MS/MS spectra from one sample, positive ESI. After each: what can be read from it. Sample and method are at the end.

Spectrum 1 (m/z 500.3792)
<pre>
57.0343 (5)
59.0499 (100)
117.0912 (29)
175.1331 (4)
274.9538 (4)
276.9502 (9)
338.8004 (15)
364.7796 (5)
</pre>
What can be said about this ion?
[M+NH4]+ of C24H50O9: PPG (8), CC(O)COC(C)COC(C)COC(C)COC(C)COC(C)COC(C)COC(C)CO, or an isomer much like it. RT 15.3 min.
Structure candidates for C24H50O9 [M+NH4]+, most likely first: PPG (8), CC(O)COC(C)COC(C)COC(C)COC(C)COC(C)COC(C)COC(C)CO 0.40 | CC(O)COC(C)COC(C)COC(C)COCC(C)OCC(C)OCC(C)OCC(C)O 0.10 | not listed 0.50
Fragment ions: m/z 117.0912 C6H13O2+ | m/z 59.0499 C3H7O+ | m/z 57.0343 C3H5O+

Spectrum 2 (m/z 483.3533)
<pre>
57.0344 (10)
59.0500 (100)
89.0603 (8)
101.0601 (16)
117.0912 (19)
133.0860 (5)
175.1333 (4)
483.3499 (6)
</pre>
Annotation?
[M+H]+ of PPG (8) (C24H50O9); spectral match. CC(O)COC(C)COC(C)COC(C)COC(C)COC(C)COC(C)COC(C)CO Regioisomers cannot be ruled out by MS2. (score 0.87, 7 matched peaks). RT 15.3 min.
Fragment ions: m/z 483.3499 C24H51O9+ (precursor) | m/z 175.1333 C9H19O3+ | m/z 117.0912 C6H13O2+ | m/z 59.0500 C3H7O+ | m/z 57.0344 C3H5O+

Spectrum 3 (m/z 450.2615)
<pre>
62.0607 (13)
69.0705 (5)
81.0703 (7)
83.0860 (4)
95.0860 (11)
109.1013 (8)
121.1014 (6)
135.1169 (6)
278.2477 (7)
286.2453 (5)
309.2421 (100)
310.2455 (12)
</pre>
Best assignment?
Level 3: LPE 16:2 | C21H40NO7P | [M+H]+. The chain is known only by its carbons and double bonds. RT 15.3 min.
Fragment ions: m/z 278.2477 C18H32NO+ | m/z 135.1169 C10H15+ | m/z 121.1014 C9H13+ | m/z 109.1013 C8H13+ | m/z 95.0860 C7H11+ | m/z 83.0860 C6H11+ | m/z 81.0703 C6H9+ | m/z 69.0705 C5H9+ | m/z 62.0607 C2H8NO+

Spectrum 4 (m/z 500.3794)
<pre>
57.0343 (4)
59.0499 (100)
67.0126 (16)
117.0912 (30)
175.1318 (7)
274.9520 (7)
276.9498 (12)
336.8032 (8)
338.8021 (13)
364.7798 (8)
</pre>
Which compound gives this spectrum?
[M+NH4]+ of C24H50O9: PPG (8), CC(O)COC(C)COC(C)COC(C)COC(C)COC(C)COC(C)COC(C)CO, or an isomer much like it. Class: Organooxygen compounds. RT 15.4 min.
Structure candidates for C24H50O9 [M+NH4]+, most likely first: PPG (8), CC(O)COC(C)COC(C)COC(C)COC(C)COC(C)COC(C)COC(C)CO 0.40 | CC(O)COC(C)COC(C)COC(C)COCC(C)OCC(C)OCC(C)OCC(C)O 0.10 | not listed 0.50
Fragment ions: m/z 117.0912 C6H13O2+ | m/z 59.0499 C3H7O+ | m/z 57.0343 C3H5O+

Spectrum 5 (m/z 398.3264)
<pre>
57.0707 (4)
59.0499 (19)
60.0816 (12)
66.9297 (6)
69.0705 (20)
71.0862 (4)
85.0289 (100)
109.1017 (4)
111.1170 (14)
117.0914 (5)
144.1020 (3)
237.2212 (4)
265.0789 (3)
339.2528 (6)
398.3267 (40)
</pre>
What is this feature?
Level 3: CAR 16:1 | C23H43NO4 | [M+H]+. The chain is known only by its carbons and double bonds. RT 15.4 min.
Fragment ions: m/z 398.3267 C23H44NO4+ (precursor) | m/z 339.2528 C20H35O4+ (C3H9N lost) | m/z 117.0914 C6H13O2+ | m/z 111.1170 C8H15+ | m/z 85.0289 C4H5O2+ | m/z 69.0705 C5H9+ | m/z 60.0816 C3H10N+ | m/z 59.0499 C3H7O+

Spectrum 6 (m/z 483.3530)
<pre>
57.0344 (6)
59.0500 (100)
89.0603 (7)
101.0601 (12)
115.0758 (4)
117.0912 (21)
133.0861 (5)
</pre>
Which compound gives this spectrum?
Level 2: PPG (8) | C24H50O9 | [M+H]+ | CC(O)COC(C)COC(C)COC(C)COC(C)COC(C)COC(C)COC(C)CO Regioisomers cannot be ruled out by MS2. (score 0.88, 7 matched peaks). RT 15.4 min.
Fragment ions: m/z 117.0912 C6H13O2+ | m/z 115.0758 C6H11O2+ | m/z 59.0500 C3H7O+ | m/z 57.0344 C3H5O+

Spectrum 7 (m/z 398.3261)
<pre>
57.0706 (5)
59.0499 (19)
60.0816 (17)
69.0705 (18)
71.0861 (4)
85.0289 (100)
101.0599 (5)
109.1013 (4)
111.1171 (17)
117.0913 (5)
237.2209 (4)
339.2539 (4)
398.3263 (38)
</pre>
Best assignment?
Lipid: CAR 16:1 (C23H43NO4, [M+H]+). Double-bond position and branching are not determined. RT 15.4 min.
Fragment ions: m/z 398.3263 C23H44NO4+ (precursor) | m/z 117.0913 C6H13O2+ | m/z 111.1171 C8H15+ | m/z 109.1013 C8H13+ | m/z 101.0599 C5H9O2+ | m/z 85.0289 C4H5O2+ | m/z 71.0861 C5H11+ | m/z 69.0705 C5H9+ | m/z 60.0816 C3H10N+ | m/z 59.0499 C3H7O+ | m/z 57.0706 C4H9+

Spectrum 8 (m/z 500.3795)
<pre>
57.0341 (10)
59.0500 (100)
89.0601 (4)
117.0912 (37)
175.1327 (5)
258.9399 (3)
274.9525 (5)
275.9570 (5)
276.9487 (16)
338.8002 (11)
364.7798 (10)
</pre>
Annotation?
[M+NH4]+ of C24H50O9: PPG (8), CC(O)COC(C)COC(C)COC(C)COC(C)COC(C)COC(C)COC(C)CO, or an isomer much like it. Class: Organooxygen compounds. RT 15.4 min.
Structure candidates for C24H50O9 [M+NH4]+, most likely first: PPG (8), CC(O)COC(C)COC(C)COC(C)COC(C)COC(C)COC(C)COC(C)CO 0.40 | CC(O)COC(C)COC(C)COC(C)COCC(C)OCC(C)OCC(C)OCC(C)O 0.10 | not listed 0.50
Fragment ions: m/z 175.1327 C9H19O3+ | m/z 117.0912 C6H13O2+ | m/z 89.0601 C4H9O2+ | m/z 59.0500 C3H7O+ | m/z 57.0341 C3H5O+

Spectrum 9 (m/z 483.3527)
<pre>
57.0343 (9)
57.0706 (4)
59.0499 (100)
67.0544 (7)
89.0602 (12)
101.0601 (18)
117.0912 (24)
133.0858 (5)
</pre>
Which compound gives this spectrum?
[M+H]+ of C24H50O9. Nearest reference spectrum PPG (8), CC(O)COC(C)COC(C)COC(C)COC(C)COC(C)COC(C)COC(C)CO; the fit is partial, so an isomer is as likely. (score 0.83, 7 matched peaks). RT 15.5 min.
Fragment ions: m/z 117.0912 C6H13O2+ | m/z 59.0499 C3H7O+ | m/z 57.0343 C3H5O+

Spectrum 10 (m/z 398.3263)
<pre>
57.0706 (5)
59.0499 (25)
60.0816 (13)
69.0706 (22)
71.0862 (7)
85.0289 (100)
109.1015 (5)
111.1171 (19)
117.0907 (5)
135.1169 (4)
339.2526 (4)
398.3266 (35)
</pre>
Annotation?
Fragments are those of a acylcarnitine. Mass fits CAR 16:1, C23H43NO4, as [M+H]+. The chain is known only by its carbons and double bonds. RT 15.5 min.
Fragment ions: m/z 398.3266 C23H44NO4+ (precursor) | m/z 117.0907 C6H13O2+ | m/z 111.1171 C8H15+ | m/z 109.1015 C8H13+ | m/z 85.0289 C4H5O2+ | m/z 71.0862 C5H11+ | m/z 69.0706 C5H9+ | m/z 60.0816 C3H10N+ | m/z 59.0499 C3H7O+ | m/z 57.0706 C4H9+

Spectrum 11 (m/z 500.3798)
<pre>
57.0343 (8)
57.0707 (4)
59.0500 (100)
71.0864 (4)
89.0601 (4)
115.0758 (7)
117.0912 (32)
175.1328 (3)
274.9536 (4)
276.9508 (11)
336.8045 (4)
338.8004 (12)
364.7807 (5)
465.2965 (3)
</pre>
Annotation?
[M+NH4]+ of C24H50O9: PPG (8), CC(O)COC(C)COC(C)COC(C)COC(C)COC(C)COC(C)COC(C)CO, or an isomer much like it. RT 15.5 min.
Structure candidates for C24H50O9 [M+NH4]+, most likely first: PPG (8), CC(O)COC(C)COC(C)COC(C)COC(C)COC(C)COC(C)COC(C)CO 0.40 | CC(O)COC(C)COC(C)COC(C)COCC(C)OCC(C)OCC(C)OCC(C)O 0.10 | not listed 0.50
Fragment ions: m/z 117.0912 C6H13O2+ | m/z 115.0758 C6H11O2+ | m/z 89.0601 C4H9O2+ | m/z 59.0500 C3H7O+ | m/z 57.0343 C3H5O+

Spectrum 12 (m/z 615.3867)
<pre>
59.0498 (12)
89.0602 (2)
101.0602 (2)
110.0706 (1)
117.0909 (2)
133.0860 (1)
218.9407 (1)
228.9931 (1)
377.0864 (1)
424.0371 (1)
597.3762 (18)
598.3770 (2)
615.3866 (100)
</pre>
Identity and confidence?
Tentative composition C34H56NaO8+. RT 15.6 min.
Fragment ions: m/z 615.3866 C34H56NaO8+ (precursor) | m/z 597.3762 C34H54NaO7+ (H2O lost) | m/z 117.0909 C6H13O2+ | m/z 101.0602 C5H9O2+ | m/z 59.0498 C3H7O+

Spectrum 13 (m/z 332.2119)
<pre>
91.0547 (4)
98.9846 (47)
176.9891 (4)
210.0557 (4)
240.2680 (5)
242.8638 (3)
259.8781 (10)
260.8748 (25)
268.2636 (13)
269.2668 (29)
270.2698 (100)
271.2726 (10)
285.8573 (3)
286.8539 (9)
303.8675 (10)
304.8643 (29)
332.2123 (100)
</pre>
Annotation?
Not annotated. RT 15.6 min.

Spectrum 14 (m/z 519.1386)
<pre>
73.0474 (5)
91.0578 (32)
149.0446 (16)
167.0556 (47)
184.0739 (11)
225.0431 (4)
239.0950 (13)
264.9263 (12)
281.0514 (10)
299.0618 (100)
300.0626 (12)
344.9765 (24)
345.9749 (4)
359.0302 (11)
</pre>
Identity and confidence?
No confident match or formula. RT 15.6 min.

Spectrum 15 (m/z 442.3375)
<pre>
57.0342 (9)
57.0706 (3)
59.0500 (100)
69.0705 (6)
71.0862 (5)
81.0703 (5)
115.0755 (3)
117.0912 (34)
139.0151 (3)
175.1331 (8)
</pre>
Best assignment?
[M+NH4]+ of C21H44O8: PPG (7), CC(O)COC(C)COC(C)COC(C)COC(C)COC(C)COC(C)CO, or an isomer much like it. RT 15.6 min.
Structure candidates for C21H44O8 [M+NH4]+, most likely first: PPG (7), CC(O)COC(C)COC(C)COC(C)COC(C)COC(C)COC(C)CO 0.33 | CC(O)COCC(C)OCC(C)OCC(C)OCC(C)OCC(C)OCC(C)O 0.06 | not listed 0.61
Fragment ions: m/z 175.1331 C9H19O3+ | m/z 117.0912 C6H13O2+ | m/z 81.0703 C6H9+ | m/z 71.0862 C5H11+ | m/z 69.0705 C5H9+ | m/z 59.0500 C3H7O+ | m/z 57.0342 C3H5O+

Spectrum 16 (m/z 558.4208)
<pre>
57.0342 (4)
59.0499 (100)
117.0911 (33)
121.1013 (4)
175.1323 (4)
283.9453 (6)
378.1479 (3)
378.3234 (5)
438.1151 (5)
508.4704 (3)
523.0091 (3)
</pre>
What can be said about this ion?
[M+NH4]+ of C27H56O10: PPG (9), CC(O)COC(C)COC(C)COC(C)COC(C)COC(C)COC(C)COC(C)COC(C)CO, or an isomer much like it. RT 15.6 min.
Structure candidates for C27H56O10 [M+NH4]+, most likely first: PPG (9), CC(O)COC(C)COC(C)COC(C)COC(C)COC(C)COC(C)COC(C)COC(C)CO 0.48 | not listed 0.52
Fragment ions: m/z 378.3234 C20H44NO5+ | m/z 117.0911 C6H13O2+ | m/z 59.0499 C3H7O+ | m/z 57.0342 C3H5O+

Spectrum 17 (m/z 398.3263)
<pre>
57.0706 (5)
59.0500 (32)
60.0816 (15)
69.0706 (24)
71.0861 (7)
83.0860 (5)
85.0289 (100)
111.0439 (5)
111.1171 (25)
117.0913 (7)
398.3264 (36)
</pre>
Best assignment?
[M+H]+ of CAR 16:1, C23H43NO4 (rule-based lipid annotation). RT 15.6 min.
Fragment ions: m/z 398.3264 C23H44NO4+ (precursor) | m/z 117.0913 C6H13O2+ | m/z 111.1171 C8H15+ | m/z 111.0439 C6H7O2+ | m/z 85.0289 C4H5O2+ | m/z 83.0860 C6H11+ | m/z 71.0861 C5H11+ | m/z 69.0706 C5H9+ | m/z 60.0816 C3H10N+ | m/z 59.0500 C3H7O+ | m/z 57.0706 C4H9+

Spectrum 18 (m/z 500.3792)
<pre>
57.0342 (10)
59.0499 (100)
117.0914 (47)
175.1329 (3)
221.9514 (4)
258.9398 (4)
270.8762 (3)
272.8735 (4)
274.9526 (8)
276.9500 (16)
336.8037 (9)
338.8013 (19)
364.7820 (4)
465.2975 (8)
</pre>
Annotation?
[M+NH4]+ of C24H50O9: PPG (8), CC(O)COC(C)COC(C)COC(C)COC(C)COC(C)COC(C)COC(C)CO, or an isomer much like it. RT 15.6 min.
Structure candidates for C24H50O9 [M+NH4]+, most likely first: PPG (8), CC(O)COC(C)COC(C)COC(C)COC(C)COC(C)COC(C)COC(C)CO 0.40 | CC(O)COC(C)COC(C)COC(C)COCC(C)OCC(C)OCC(C)OCC(C)O 0.10 | not listed 0.50
Fragment ions: m/z 117.0914 C6H13O2+ | m/z 59.0499 C3H7O+ | m/z 57.0342 C3H5O+

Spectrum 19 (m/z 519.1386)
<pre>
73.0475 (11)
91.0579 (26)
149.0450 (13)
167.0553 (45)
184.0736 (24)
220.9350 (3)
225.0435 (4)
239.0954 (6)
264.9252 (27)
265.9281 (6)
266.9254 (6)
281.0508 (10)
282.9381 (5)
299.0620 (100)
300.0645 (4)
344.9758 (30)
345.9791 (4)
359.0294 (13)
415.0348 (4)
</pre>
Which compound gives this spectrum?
Unassigned. RT 15.7 min.

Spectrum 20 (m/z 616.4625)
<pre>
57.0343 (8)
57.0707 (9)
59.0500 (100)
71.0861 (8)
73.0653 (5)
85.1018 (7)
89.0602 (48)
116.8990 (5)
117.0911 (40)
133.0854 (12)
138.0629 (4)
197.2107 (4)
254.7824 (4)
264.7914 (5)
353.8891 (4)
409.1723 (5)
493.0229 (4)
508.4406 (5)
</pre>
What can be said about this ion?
[M+NH4]+ of C30H62O11: PPG (10), CC(O)COC(C)COC(C)COC(C)COC(C)COC(C)COC(C)COC(C)COC(C)COC(C)CO, or an isomer much like it. RT 15.7 min.
Structure candidates for C30H62O11 [M+NH4]+, most likely first: PPG (10), CC(O)COC(C)COC(C)COC(C)COC(C)COC(C)COC(C)COC(C)COC(C)COC(C)CO 0.34 | not listed 0.66
Fragment ions: m/z 133.0854 C6H13O3+ | m/z 117.0911 C6H13O2+ | m/z 89.0602 C4H9O2+ | m/z 85.1018 C6H13+ | m/z 73.0653 C4H9O+ | m/z 71.0861 C5H11+ | m/z 59.0500 C3H7O+ | m/z 57.0707 C4H9+ | m/z 57.0343 C3H5O+

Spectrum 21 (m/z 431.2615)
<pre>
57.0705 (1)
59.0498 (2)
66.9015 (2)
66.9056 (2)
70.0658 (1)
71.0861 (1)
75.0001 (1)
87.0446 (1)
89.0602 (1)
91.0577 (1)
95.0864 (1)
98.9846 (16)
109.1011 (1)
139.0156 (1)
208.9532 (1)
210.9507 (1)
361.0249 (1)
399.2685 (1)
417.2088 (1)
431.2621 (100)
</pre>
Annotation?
The ion is C20H40NaO8+. This ion alone may not settle the call. RT 15.7 min.
Fragment ions: m/z 431.2621 C20H40NaO8+ (precursor) | m/z 109.1011 C8H13+ | m/z 59.0498 C3H7O+ | m/z 57.0705 C4H9+

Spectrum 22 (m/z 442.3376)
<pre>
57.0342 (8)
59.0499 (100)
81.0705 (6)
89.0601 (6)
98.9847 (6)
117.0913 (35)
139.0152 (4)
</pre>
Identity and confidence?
[M+NH4]+ of C21H44O8: PPG (7), CC(O)COC(C)COC(C)COC(C)COC(C)COC(C)COC(C)CO, or an isomer much like it. RT 15.7 min.
Structure candidates for C21H44O8 [M+NH4]+, most likely first: PPG (7), CC(O)COC(C)COC(C)COC(C)COC(C)COC(C)COC(C)CO 0.33 | CC(O)COCC(C)OCC(C)OCC(C)OCC(C)OCC(C)OCC(C)O 0.06 | not listed 0.61
Fragment ions: m/z 117.0913 C6H13O2+ | m/z 89.0601 C4H9O2+ | m/z 81.0705 C6H9+ | m/z 59.0499 C3H7O+ | m/z 57.0342 C3H5O+

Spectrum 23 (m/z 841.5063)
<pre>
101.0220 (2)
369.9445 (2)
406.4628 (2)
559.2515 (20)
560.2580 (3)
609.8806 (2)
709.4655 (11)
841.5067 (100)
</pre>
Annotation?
C46H74NaO12+; most likely C46H74O12 as [M+Na]+. No structure assigned. RT 15.7 min.
Fragment ions: m/z 841.5067 C46H74NaO12+ (precursor) | m/z 709.4655 C41H66NaO8+ | m/z 559.2515 C28H40NaO10+ | m/z 101.0220 C2H6NaO3+

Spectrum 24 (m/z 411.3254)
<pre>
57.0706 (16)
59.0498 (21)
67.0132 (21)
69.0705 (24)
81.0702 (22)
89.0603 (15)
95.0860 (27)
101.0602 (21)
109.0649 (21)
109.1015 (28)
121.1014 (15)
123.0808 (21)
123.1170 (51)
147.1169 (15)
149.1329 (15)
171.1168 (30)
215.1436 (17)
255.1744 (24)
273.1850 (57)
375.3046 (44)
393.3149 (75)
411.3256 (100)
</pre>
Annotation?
The ion is C28H43O2+. RT 15.7 min.
Fragment ions: m/z 411.3256 C28H43O2+ (precursor) | m/z 393.3149 C28H41O+ (H2O lost) | m/z 375.3046 C28H39+ (2 H2O lost) | m/z 273.1850 C18H25O2+ | m/z 255.1744 C18H23O+ | m/z 215.1436 C15H19O+ | m/z 171.1168 C13H15+ | m/z 149.1329 C11H17+ | m/z 147.1169 C11H15+ | m/z 123.1170 C9H15+ | m/z 123.0808 C8H11O+ | m/z 121.1014 C9H13+ | m/z 109.1015 C8H13+ | m/z 109.0649 C7H9O+ | m/z 101.0602 C5H9O2+ | m/z 95.0860 C7H11+ | m/z 81.0702 C6H9+ | m/z 69.0705 C5H9+ | m/z 59.0498 C3H7O+ | m/z 57.0706 C4H9+

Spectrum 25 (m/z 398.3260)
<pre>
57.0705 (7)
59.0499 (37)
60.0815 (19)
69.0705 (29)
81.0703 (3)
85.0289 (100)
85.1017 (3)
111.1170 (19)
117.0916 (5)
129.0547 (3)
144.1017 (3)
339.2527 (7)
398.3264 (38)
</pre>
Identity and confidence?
acylcarnitine; CAR 16:1; C23H43NO4; [M+H]+. RT 15.7 min.
Fragment ions: m/z 398.3264 C23H44NO4+ (precursor) | m/z 339.2527 C20H35O4+ (C3H9N lost) | m/z 117.0916 C6H13O2+ | m/z 111.1170 C8H15+ | m/z 85.0289 C4H5O2+ | m/z 69.0705 C5H9+ | m/z 60.0815 C3H10N+ | m/z 59.0499 C3H7O+ | m/z 57.0705 C4H9+

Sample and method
Source: Bathymodiolus azoricus
Mass spectrometer: Q Exactive
Preparation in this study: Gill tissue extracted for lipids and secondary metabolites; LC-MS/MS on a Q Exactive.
Material: gill tissue
Dataset: Bathymodiolus comp
